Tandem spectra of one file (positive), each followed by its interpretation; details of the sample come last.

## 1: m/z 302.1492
70.0654 | 22
114.0550 | 23
116.0706 | 21
130.0652 | 13
132.0808 | 24 "C9H10N+"
144.0808 | 18 "C10H10N+"
159.0918 | 100 "C10H11N2+"
160.0955 | 4
170.0601 | 28 "C11H8NO+"
171.0764 | 6
172.0756 | 7
257.1284 | 6 "C15H17N2O2+"
285.1229 | 54 "C16H17N2O3+"
286.1263 | 5
302.1506 | 7 "precursor"
Call: Formula C16H19N3O3, ion [M+H]+. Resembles trp-pro (NC(Cc1c[nH]c2ccccc12)C(=O)N1CCCC1C(=O)O) but not peak for peak; possibly an isomer. It comes off at 153 s.

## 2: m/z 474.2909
87.0441 | 33 "C4H7O2+"
89.0597 | 79 "C4H9O2+"
103.0390 | 100 "C4H7O3+"
131.0703 | 13 "C6H11O3+"
133.0859 | 61
147.0651 | 14 "C6H11O4+"
175.0966 | 8 "C8H15O4+"
177.1122 | 18 "C8H17O4+"
191.0914 | 5 "C8H15O5+"
207.1226 | 4 "C9H19O5+"
235.1176 | 6 "C10H19O6+"
429.2336 | 14 "C18H37O11+"
447.3464 | 4
474.2894 | 7 "precursor"
Call: C20H44NO11+; most likely C20H40O11 as [M+NH4]+. No structure assigned. It comes off at 157 s.
Possible structures for C20H40O11 [M+NH4]+ (probability): CCOC(=O)COCCOCCOCCOCCOCCOCCOCCOCCO (in silico) (0.19) | not listed (0.81)

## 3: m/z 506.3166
57.0340 | 6 "C3H5O+"
87.0441 | 21 "C4H7O2+"
89.0598 | 100 "C4H9O2+"
101.0597 | 12 "C5H9O2+"
103.0392 | 5 "C4H7O3+"
119.0706 | 5 "C5H11O3+"
131.0700 | 4 "C6H11O3+"
133.0859 | 60
145.0863 | 5 "C7H13O3+"
177.1123 | 16 "C8H17O4+"
265.1043 | 8
489.2921 | 6 "C21H45O12+"
Call: C21H48NO12+; most likely C21H44O12 as [M+NH4]+. No structure assigned. It comes off at 159 s.

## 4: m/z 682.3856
87.0441 | 9 "C4H7O2+"
89.0597 | 100 "C4H9O2+"
133.0859 | 65
177.1122 | 16 "C8H17O4+"
503.3065 | 8 "C22H47O12+"
Call: C28H60NO17+; most likely C28H56O17 as [M+NH4]+. No structure assigned. Likely class: Organooxygen compounds. It comes off at 162 s.
Possible structures for C28H56O17 [M+NH4]+ (probability): OCCOCCOCCOCCOCCOCCOCCOCCOCCOCCOCCOC1OC(CO)C(O)C(O)C1O (in silico) (0.16) | not listed (0.84)

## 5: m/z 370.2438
73.0287 | 24 "C3H5O2+"
87.0441 | 17 "C4H7O2+"
89.0597 | 91 "C4H9O2+"
115.0754 | 100 "C6H11O2+"
133.0859 | 49
159.1017 | 7 "C8H15O3+"
177.1122 | 12 "C8H17O4+"
370.2444 | 12 "precursor"
Call: C16H36NO8+; most likely C16H32O8 as [M+NH4]+. No structure assigned. It comes off at 168 s.

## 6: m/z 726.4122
87.0442 | 11 "C4H7O2+"
89.0598 | 100 "C4H9O2+"
133.0859 | 63
177.1122 | 15 "C8H17O4+"
547.3325 | 4 "C24H51O13+"
Call: C30H64NO18+; most likely C30H60O18 as [M+NH4]+. No structure assigned. It comes off at 169 s.
Possible structures for C30H60O18 [M+NH4]+ (probability): OCCOCCOCCOCCOCCOCCOCCOCCOCCOCCOCCOCCOC1OC(CO)C(O)C(O)C1O (in silico) (0.18) | not listed (0.82)

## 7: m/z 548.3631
87.0441 | 9 "C4H7O2+"
89.0597 | 100 "C4H9O2+"
133.0859 | 68
177.1122 | 21 "C8H17O4+"
503.3059 | 6 "C22H47O12+"
Call: C24H54NO12+; most likely C24H50O12 as [M+NH4]+. No structure assigned. It comes off at 171 s.
Possible structures for C24H50O12 [M+NH4]+ (probability): CCOCCOCCOCCOCCOCCOCCOCCOCCOCCOCCOCCO (in silico) (0.13) | not listed (0.87)

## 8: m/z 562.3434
87.0441 | 34 "C4H7O2+"
89.0597 | 87 "C4H9O2+"
103.0389 | 100 "C4H7O3+"
103.0754 | 4 "C5H11O2+"
129.0543 | 5 "C6H9O3+"
131.0703 | 11 "C6H11O3+"
133.0859 | 63
147.0652 | 12 "C6H11O4+"
175.0963 | 5 "C8H15O4+"
177.1122 | 17 "C8H17O4+"
191.0915 | 4 "C8H15O5+"
235.1172 | 5 "C10H19O6+"
447.3477 | 4
517.2842 | 4 "C22H45O13+"
562.3442 | 5 "precursor"
Call: C24H52NO13+; most likely C24H48O13 as [M+NH4]+. No structure assigned. Likely class: Carboxylic acids and derivatives. It comes off at 172 s.
Possible structures for C24H48O13 [M+NH4]+ (probability): CCOC(=O)COCCOCCOCCOCCOCCOCCOCCOCCOCCOCCO (in silico) (0.19) | COC(=O)CCOCCOCCOCCOCCOCCOCCOCCOCCOCCOCCO (0.03) | not listed (0.78)

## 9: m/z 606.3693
69.0338 | 4 "C4H5O+"
87.0441 | 41 "C4H7O2+"
89.0597 | 100 "C4H9O2+"
103.0390 | 98 "C4H7O3+"
113.0596 | 27 "C6H9O2+"
131.0702 | 11 "C6H11O3+"
133.0859 | 74
147.0652 | 10 "C6H11O4+"
175.0971 | 7 "C8H15O4+"
177.1122 | 18 "C8H17O4+"
191.0910 | 6 "C8H15O5+"
207.1230 | 4 "C9H19O5+"
235.1174 | 4 "C10H19O6+"
447.3482 | 4
Call: C26H56NO14+; most likely C26H52O14 as [M+NH4]+. No structure assigned. It comes off at 180 s.
Possible structures for C26H52O14 [M+NH4]+ (probability): CCOC(=O)COCCOCCOCCOCCOCCOCCOCCOCCOCCOCCOCCO (in silico) (0.11) | COC(=O)CCOCCOCCOCCOCCOCCOCCOCCOCCOCCOCCOCCO (0.06) | not listed (0.83)

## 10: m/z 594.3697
59.0496 | 11 "C3H7O+"
87.0442 | 86 "C4H7O2+"
89.0598 | 100 "C4H9O2+"
90.0630 | 5
103.0754 | 11 "C5H11O2+"
121.0859 | 5 "C5H13O3+"
131.0703 | 28 "C6H11O3+"
133.0859 | 61
175.0965 | 16 "C8H15O4+"
177.1122 | 15 "C8H17O4+"
Call: C25H56NO14+; most likely C25H52O14 as [M+NH4]+. No structure assigned. It comes off at 181 s.

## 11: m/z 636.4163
87.0442 | 12 "C4H7O2+"
89.0598 | 100 "C4H9O2+"
131.0703 | 5 "C6H11O3+"
133.0859 | 63
177.1122 | 16 "C8H17O4+"
Call: C28H62NO14+; most likely C28H58O14 as [M+NH4]+. No structure assigned. It comes off at 183 s.
Possible structures for C28H58O14 [M+NH4]+ (probability): CCOCCOCCOCCOCCOCCOCCOCCOCCOCCOCCOCCOCCOCCO (0.19) | OCCOCCOCCOCCOCCOCCOCCCCOCCOCCOCCOCCOCCOCCO (in silico) (0.13) | not listed (0.68)

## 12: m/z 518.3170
73.0287 | 13 "C3H5O2+"
87.0442 | 97 "C4H7O2+"
89.0598 | 100 "C4H9O2+"
95.0490 | 6 "C6H7O+"
103.0392 | 5 "C4H7O3+"
113.0597 | 20 "C6H9O2+"
131.0704 | 19 "C6H11O3+"
133.0860 | 50
157.0862 | 5 "C8H13O3+"
175.0968 | 7 "C8H15O4+"
177.1124 | 12 "C8H17O4+"
447.3480 | 5
Call: C22H48NO12+; most likely C22H44O12 as [M+NH4]+. No structure assigned. It comes off at 185 s.
Possible structures (probability): COC(=O)CCOCCOCCOCCOCCOCCOCCOCCOCCOCCO as [M+NH4]+ (0.10) | OCCOCCOCCOCCOCCOC=COCCOCCOCCOCCOCCO as [M+NH4]+ (in silico) (0.07) | NOCCOCCOCCOCCOCCOCCOCCOCCOCCOCCOCCO as [M+H]+ (0.03) | not listed (0.80)

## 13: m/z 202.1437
71.0494 | 13 "C4H7O+"
86.0965 | 100 "C5H12N+"
132.1019 | 49 "C6H14NO2+"
156.1384 | 7 "C9H18NO+"
184.1333 | 7 "C10H18NO2+"
Call: C10H20NO3+; most likely C10H19NO3 as [M+H]+. No structure assigned. It comes off at 199 s.

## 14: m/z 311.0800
92.0495 | 21 "C6H6N+"
108.0444 | 35 "C6H6NO+"
154.0612 | 3 "C6H8N3O2+"
155.0690 | 5
156.0114 | 66 "C6H6NO2S+"
156.0768 | 79 "C6H10N3O2+"
173.0583 | 3
218.0232 | 12 "C6H8N3O4S+"
245.1031 | 19 "C12H13N4O2+"
311.0802 | 100 "precursor"
Call: Neutral formula C12H14N4O4S ([M+H]+); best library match Sulfadimethoxine, SMILES COc1cc(NS(=O)(=O)c2ccc(N)cc2)nc(OC)n1. The isomer Sulfadoxine (COc1ncnc(NS(=O)(=O)c2ccc(N)cc2)c1OC) fits about as well. It comes off at 215 s.

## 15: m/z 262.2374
70.0654 | 4 "C4H8N+"
88.0757 | 13 "C4H10NO+"
102.0913 | 9 "C5H12NO+"
125.0961 | 4 "C8H13O+"
200.2008 | 57 "C12H26NO+"
201.2042 | 3
240.0543 | 4
244.2270 | 4 "C14H30NO2+"
262.2375 | 100 "precursor"
Call: Composition C14H32NO3+; not identified further. Likely class: Organonitrogen compounds. It comes off at 218 s.

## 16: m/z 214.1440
55.0547 | 9 "C4H7+"
56.9652 | 5
81.0700 | 4 "C6H9+"
83.0857 | 24 "C6H11+"
84.9598 | 21
95.0856 | 5 "C7H11+"
102.9703 | 4
126.0914 | 100 "C7H12NO+"
158.9277 | 11
168.1384 | 10 "C10H18NO+"
176.9385 | 18
194.9489 | 6
196.1332 | 4 "C11H18NO2+"
204.9332 | 10
214.1437 | 49 "precursor"
Call: Composition C11H20NO3+; not identified further. It comes off at 224 s.

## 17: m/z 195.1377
56.9653 | 8
58.0656 | 8
69.0701 | 7 "C5H9+"
85.0649 | 13 "C5H9O+"
89.0597 | 94
93.0699 | 12 "C7H9+"
98.0601 | 11
107.0855 | 16 "C8H11+"
109.1012 | 12 "C8H13+"
111.0805 | 14 "C7H11O+"
119.0855 | 17 "C9H11+"
121.1012 | 84 "C9H13+"
133.0860 | 21
135.0441 | 30
135.1167 | 13 "C10H15+"
136.1120 | 8
137.0961 | 100 "C9H13O+"
149.1327 | 25 "C11H17+"
150.0914 | 8
150.1273 | 7
177.1272 | 27 "C12H17O+"
195.1380 | 27 "precursor"
Call: Composition C12H19O2+; not identified further. It comes off at 229 s.

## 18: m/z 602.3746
89.0598 | 23 "C4H9O2+"
97.1012 | 6 "C7H13+"
125.0962 | 6 "C8H13O+"
133.0860 | 12
215.1280 | 100 "C11H19O4+"
216.1314 | 5
259.1538 | 15 "C13H23O5+"
303.1797 | 10 "C15H27O6+"
Call: C27H56NO13+; most likely C27H52O13 as [M+NH4]+. No structure assigned. It comes off at 245 s.
Possible structures for C27H52O13 [M+NH4]+ (probability): O=C(O)CCCCCCCC(=O)OCCOCCOCCOCCOCCOCCOCCOCCOCCO (in silico) (0.15) | O=C(CCCCCCCC(=O)OCCOCCOCCOCCOCCO)OCCOCCOCCOCCO (in silico) (0.07) | not listed (0.78)

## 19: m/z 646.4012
89.0597 | 25 "C4H9O2+"
97.1012 | 5 "C7H13+"
125.0961 | 6 "C8H13O+"
133.0860 | 13
215.1280 | 100 "C11H19O4+"
216.1314 | 4
259.1537 | 15 "C13H23O5+"
303.1797 | 10 "C15H27O6+"
Call: C29H60NO14+; most likely C29H56O14 as [M+NH4]+. No structure assigned. It comes off at 247 s.
Possible structures for C29H56O14 [M+NH4]+ (probability): O=C(O)CCCCCCCC(=O)OCCOCCOCCOCCOCCOCCOCCOCCOCCOCCO (in silico) (0.16) | not listed (0.84)

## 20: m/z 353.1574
81.0701 | 6 "C6H9+"
83.0857 | 3 "C6H11+"
91.0542 | 6 "C7H7+"
93.0699 | 24 "C7H9+"
95.0857 | 2 "C7H11+"
97.0647 | 4 "C6H9O+"
105.0700 | 5 "C8H9+"
107.0857 | 5 "C8H11+"
109.1013 | 3 "C8H13+"
126.0916 | 4
133.1012 | 16
151.1120 | 13 "C10H15O+"
211.1326 | 5 "C12H19O3+"
233.1148 | 8 "C12H18NaO3+"
293.1357 | 57 "C14H22NaO5+"
293.1695 | 2
294.1394 | 4
353.1575 | 100 "precursor"
Call: C16H26NaO7+; most likely C16H26O7 as [M+Na]+. No structure assigned. It comes off at 248 s.

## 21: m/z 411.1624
67.0545 | 3 "C5H7+"
79.0544 | 14 "C6H7+"
81.0700 | 4 "C6H9+"
89.0597 | 3 "C4H9O2+"
91.0541 | 4 "C7H7+"
95.0491 | 5 "C6H7O+"
95.0854 | 3 "C7H11+"
105.0699 | 4 "C8H9+"
107.0855 | 16 "C8H11+"
109.1012 | 3 "C8H13+"
131.0855 | 13 "C10H11+"
149.0962 | 56 "C10H13O+"
167.1067 | 3 "C10H15O2+"
199.1328 | 38 "C11H19O3+"
200.1367 | 7
231.0997 | 8 "C12H16NaO3+"
291.1200 | 30 "C14H20NaO5+"
351.1417 | 53 "C16H24NaO7+"
351.2130 | 3
352.1451 | 3
370.8814 | 5
411.1616 | 100 "precursor"
Call: C18H28NaO9+; most likely C18H28O9 as [M+Na]+. No structure assigned. It comes off at 248 s.
Possible structures for C18H28O9 [M+Na]+ (probability): CC(=O)OCC(OC(C)=O)C1(C)CCC(C(C)(COC(C)=O)OC(C)=O)O1 (0.09) | CC(=O)OCC(C)C(OC(C)=O)C1OC(OC(C)=O)CC(OC(C)=O)C1C (0.03) | not listed (0.88)

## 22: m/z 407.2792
81.0701 | 15 "C6H9+"
89.0597 | 25
95.0856 | 11 "C7H11+"
105.0701 | 10 "C8H9+"
107.0855 | 13 "C8H11+"
125.0961 | 11
133.0859 | 17
145.1011 | 21 "C11H13+"
147.1166 | 16 "C11H15+"
149.0961 | 28
159.1169 | 13 "C12H15+"
161.1323 | 12 "C12H17+"
197.1323 | 15 "C15H17+"
213.1636 | 11 "C16H21+"
243.1378 | 35
307.2411 | 35 "C23H31+"
325.2516 | 26 "C23H33O+"
335.2364 | 34 "C24H31O+"
353.2474 | 100 "C24H33O2+"
354.2517 | 15
367.1804 | 19
371.2581 | 44 "C24H35O3+"
Call: C24H38O5, [M+H]+: 3-alpha-7-beta-12-keto or an isomer (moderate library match). C1CC2C3C(O)CC4CC(O)CCC4(C)C3CC(=O)C2(C)C1C(C)CCC(=O)O. It comes off at 249 s.

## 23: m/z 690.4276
87.0441 | 4 "C4H7O2+"
89.0597 | 31 "C4H9O2+"
97.1012 | 6 "C7H13+"
125.0961 | 6 "C8H13O+"
133.0859 | 17
215.1280 | 100 "C11H19O4+"
216.1314 | 5
259.1537 | 16 "C13H23O5+"
303.1796 | 10 "C15H27O6+"
347.2067 | 4 "C17H31O7+"
Call: C31H64NO15+; most likely C31H60O15 as [M+NH4]+. No structure assigned. It comes off at 250 s.
Possible structures for C31H60O15 [M+NH4]+ (probability): O=C(O)CCCCCCCC(=O)OCCOCCOCCOCCOCCOCCOCCOCCOCCOCCOCCO (in silico) (0.20) | not listed (0.80)

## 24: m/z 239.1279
59.0496 | 10 "C3H7O+"
89.0598 | 34 "C4H9O2+"
105.0335 | 100 "C7H5O+"
133.0860 | 12
163.0755 | 84 "C10H11O2+"
Call: C13H19O4+; most likely C13H18O4 as [M+H]+. No structure assigned. It comes off at 251 s.
Possible structures for C13H18O4 [M+H]+ (probability): 2-[2-(2-methoxyethoxy)ethoxy]-1-phenylethanone, COCCOCCOCC(=O)c1ccccc1 (0.14) | 1-(2-hydroxypropoxy)propan-2-yl benzoate, CC(O)COCC(C)OC(=O)c1ccccc1 (0.09) | not listed (0.77)

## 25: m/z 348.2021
67.0547 | 13 "C5H7+"
71.0492 | 9 "C4H7O+"
79.0544 | 23 "C6H7+"
81.0701 | 29 "C6H9+"
83.0855 | 8 "C6H11+"
91.0543 | 18 "C7H7+"
93.0699 | 100 "C7H9+"
94.0729 | 7
95.0854 | 17 "C7H11+"
105.0698 | 17 "C8H9+"
107.0855 | 36 "C8H11+"
109.1013 | 19 "C8H13+"
121.1008 | 11 "C9H13+"
126.0911 | 13
133.1012 | 73
151.1118 | 79 "C10H15O+"
169.1219 | 13 "C10H17O2+"
211.1329 | 69 "C12H19O3+"
271.1529 | 11 "C14H23O5+"
277.1403 | 14
285.0996 | 10
293.2104 | 10
Call: C16H30NO7+; most likely C16H26O7 as [M+NH4]+. No structure assigned. It comes off at 258 s.

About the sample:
Sample origin: Homo sapiens
Mass spectrometer: Q Exactive
Study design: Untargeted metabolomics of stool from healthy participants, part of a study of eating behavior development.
Extract: ethanol-water (9:1)
Material: stool
Method: C18 RP-UHPLC, Q Exactive, positive mode
Clinical group: healthy
Project: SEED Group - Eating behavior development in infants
Keywords: Metabolomics
MassIVE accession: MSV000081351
